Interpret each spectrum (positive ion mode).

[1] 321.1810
ms2 = [(275.1726, 88), (269.1214, 31), (233.1638, 80, "C14H21N2O+"), (196.0975, 339, "C10H14NO3+"), (179.0910, 54), (178.0855, 292, "C10H12NO2+"), (169.1035, 35), (168.1014, 642, "C9H14NO2+"), (151.0939, 84), (150.0907, 999, "C9H12NO+"), (137.0775, 61), (136.0755, 824, "C8H10NO+"), (134.0966, 59, "C9H12N+"), (126.0909, 262, "C7H12NO+"), (122.0969, 60, "C8H12N+"), (109.0841, 61), (108.0808, 788, "C7H10N+"), (83.0862, 141, "C6H11+")]
Best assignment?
Ion C17H25N2O4+, likely [M+H]+ of C17H24N2O4; structure open. Estimated probability 0.90. Retention time: 237 s.

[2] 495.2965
ms2 = [(495.2969, 999, "C28H39N4O4+ (precursor)"), (479.2749, 56), (478.2724, 127, "C28H36N3O4+"), (467.2716, 98), (466.2698, 296, "C27H36N3O4+"), (452.2543, 110, "C26H34N3O4+"), (421.2114, 113, "C25H29N2O4+"), (357.2254, 45), (350.1750, 47, "C22H24NO3+"), (324.1623, 41), (269.1607, 72, "C12H21N4O3+"), (253.0867, 48, "C16H13O3+"), (225.0903, 130, "C15H13O2+"), (155.1177, 115, "C8H15N2O+"), (136.0755, 125, "C8H10NO+"), (120.0807, 128), (112.1123, 78, "C7H14N+"), (86.0974, 41, "C5H12N+")]
Identity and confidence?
Ion C28H39N4O4+, likely [M+H]+ of C28H38N4O4; structure open. Estimated probability 0.93. Retention time: 170 s.
Possible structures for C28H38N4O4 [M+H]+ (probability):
  O=C1CC2NCCCNCCCCN(CCCN1)C(=O)CCc1ccc(O)c(c1)Oc1ccc2cc1 (in silico): 8%
  O=C1CC2NCCCNCCCCN(CCCN1)C(=O)C(Cc1ccc(O)cc1)c1cc2ccc1O (in silico): 3%
  none of these: 89%

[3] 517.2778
ms2 = [(330.1638, 117), (329.1605, 386, "C17H21N4O3+"), (259.1260, 127), (258.1227, 999, "C14H16N3O2+"), (230.1290, 599, "C13H16N3O+"), (212.1042, 141), (201.1225, 115, "C9H17N2O3+"), (187.0866, 386, "C11H11N2O+"), (173.0909, 127), (171.1132, 208, "C8H15N2O2+"), (159.0912, 221, "C10H11N2+"), (157.1344, 180, "C8H17N2O+"), (143.1190, 241), (132.0805, 233, "C9H10N+"), (130.0642, 321, "C9H8N+"), (110.0728, 115), (99.0564, 170), (86.0963, 119, "C5H12N+")]
What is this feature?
Ion C25H37N6O6+, likely [M+H]+ of C25H36N6O6; structure open. Class: Polypeptides. Estimated probability 0.94. Retention time: 190 s.
Possible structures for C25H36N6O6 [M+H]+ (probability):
  CC(N)C(=O)NC(Cc1c[nH]c2ccccc12)C(=O)NC(C)C(=O)NC(C(=O)NC(C)C(=O)O)C(C)C (in silico): 10%
  none of these: 90%

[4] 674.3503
ms2 = [(594.3056, 80, "C30H40N7O6+"), (332.1062, 78), (300.1534, 66), (286.1057, 90), (230.1580, 136), (229.1550, 999, "C11H21N2O3+"), (227.1779, 128, "C17H23+"), (215.1373, 110), (213.1591, 64, "C11H21N2O2+"), (201.1281, 74, "C14H17O+"), (199.1097, 74), (186.0871, 72, "C7H12N3O3+"), (171.1159, 73, "C13H15+"), (155.0792, 74), (136.0766, 94, "C8H10NO+"), (120.0825, 149), (86.0967, 130, "C5H12N+"), (70.0637, 89)]
Annotation?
Ion formula C32H48N7O9+; adduct and structure open. Another ion of the same compound would help confirm this. Estimated probability 0.93. Retention time: 204 s.

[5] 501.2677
ms2 = [(501.2693, 329, "C21H37N6O8+ (precursor)"), (430.2319, 439), (396.2213, 188), (325.1856, 340), (315.1687, 206, "C18H23N2O3+"), (298.1584, 117), (297.1536, 607), (279.1442, 142), (227.1212, 161), (226.1184, 999, "C10H16N3O3+"), (200.1394, 262, "C9H18N3O2+"), (198.1223, 294), (183.1129, 382, "C9H15N2O2+"), (182.1304, 134), (169.0959, 459), (141.1025, 419, "C7H13N2O+"), (101.0699, 292, "C4H9N2O+"), (70.0661, 139, "C4H8N+")]
Identity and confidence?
Ion C21H37N6O8+, likely [M+H]+ of C21H36N6O8; structure open. Class: Polypeptides. Estimated probability 0.97. Retention time: 36 s.
Possible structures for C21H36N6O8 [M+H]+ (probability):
  CC(N)C(=O)N1CCCC1C(=O)NC(CCC(N)=O)C(=O)NC(C(=O)NC(CO)C(=O)O)C(C)C (in silico): 20%
  none of these: 80%

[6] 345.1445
ms2 = [(201.1221, 45), (165.0539, 40, "C9H9O3+"), (162.0528, 39), (137.0785, 168), (136.0751, 999, "C8H10NO+"), (127.0505, 49), (126.0534, 39), (123.0459, 44), (120.0537, 63), (119.0490, 183, "C8H7O+"), (91.0557, 44)]
Annotation?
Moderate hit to Tyr-Tyr, NC(Cc1ccc(O)cc1)C(O)=NC(Cc1ccc(O)cc1)C(=O)O; C18H20N2O5 as [M+H]+. The formula is firmer than the structure. Retention time: 62 s.

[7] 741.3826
ms2 = [(576.3034, 213), (548.3174, 201), (477.2326, 239), (464.2216, 230), (463.2185, 715, "C22H31N4O7+"), (435.2180, 277), (390.2018, 333, "C20H28N3O5+"), (364.1504, 763, "C17H22N3O6+"), (334.1755, 263, "C17H24N3O4+"), (316.1646, 805, "C17H22N3O3+"), (279.1726, 434), (277.1176, 727), (249.1240, 209, "C13H17N2O3+"), (235.1081, 454, "C12H15N2O3+"), (215.1407, 270, "C13H17N3+•"), (207.1133, 207, "C11H15N2O2+"), (166.0859, 257, "C9H12NO2+"), (120.0802, 999)]
Best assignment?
Ion C37H53N6O10+, likely [M+H]+ of C37H52N6O10; structure open. Class: Carboxylic acids and derivatives. Estimated probability 0.96. Retention time: 252 s.
Possible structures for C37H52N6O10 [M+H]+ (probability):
  CCC(C)C(NC(=O)C(CCC(=O)O)NC(=O)C(Cc1ccccc1)NC(=O)C(CO)NC(=O)C(N)C(C)C)C(=O)NC(Cc1ccccc1)C(=O)O (in silico): 9%
  CC(C)CC(NC(=O)C(CCC(=O)O)NC(=O)C(Cc1ccccc1)NC(=O)C(CO)NC(=O)C(N)C(C)C)C(=O)NC(Cc1ccccc1)C(=O)O (in silico): 3%
  none of these: 88%

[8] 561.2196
ms2 = [(362.1313, 33), (294.1178, 33), (293.1132, 207, "C14H17N2O5+"), (275.1020, 46, "C14H15N2O4+"), (270.1169, 41), (269.1115, 193, "C12H17N2O5+"), (266.1209, 81), (265.1171, 481, "C13H17N2O4+"), (247.1065, 64, "C13H15N2O3+"), (245.0776, 23), (224.0881, 26), (137.0800, 138), (136.0756, 999, "C8H10NO+"), (102.0573, 26)]
Annotation?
Ion C26H33N4O10+, likely [M+H]+ of C26H32N4O10; structure open. Class: Polypeptides. Estimated probability 0.97. Retention time: 79 s.
Possible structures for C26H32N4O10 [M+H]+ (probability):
  NC(Cc1ccc(O)cc1)C(=O)NC(CCC(=O)O)C(=O)NC(Cc1ccc(O)cc1)C(=O)NC(CO)C(=O)O (in silico): 20%
  none of these: 80%

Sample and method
Organism or sample type: Mus musculus
Mass spectrometer: impact
Study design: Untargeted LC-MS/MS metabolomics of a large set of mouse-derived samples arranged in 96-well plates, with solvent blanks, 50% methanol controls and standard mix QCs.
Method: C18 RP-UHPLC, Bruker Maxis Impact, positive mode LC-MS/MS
